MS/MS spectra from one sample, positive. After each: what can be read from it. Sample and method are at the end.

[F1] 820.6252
184.0734[0.28] C5H15NO4P+
185.0767[0.03]
786.6000[0.01]
787.6041[0.14]
810.6013[0.01]
811.6015[0.01]
812.6140[0.03]
813.6190[0.01]
820.6213[1.00] precursor
Best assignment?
Lipid: PC O-40:6 (C48H86NO7P, [M+H]+). Retention 426 s.

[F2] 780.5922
184.0728[0.04] C5H15NO4P+
389.3055[0.18] C25H41O3+
392.2921[0.08]
512.3126[0.01]
631.5629[0.01]
639.5718[0.35] C43H75O3+
772.6201[0.05]
780.5929[1.00] precursor
Identity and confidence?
Ion formula C45H83NO7P+; adduct and structure open. Class: Glycerophospholipids. Estimated probability 1.00. Retention 461 s.

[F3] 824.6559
184.0729[0.23] C5H15NO4P+
640.6199[0.02]
765.5397[0.01]
802.6327[0.44]
813.6838[0.02]
824.6506[1.00] precursor
What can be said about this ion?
[M+H]+ of PC O-40:4, C48H90NO7P (rule-based lipid annotation). Retention 464 s.

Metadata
Sample origin: Mus musculus
Time: 10 months
Treatment: maternal control diet plus BPA
Material: plasma
Data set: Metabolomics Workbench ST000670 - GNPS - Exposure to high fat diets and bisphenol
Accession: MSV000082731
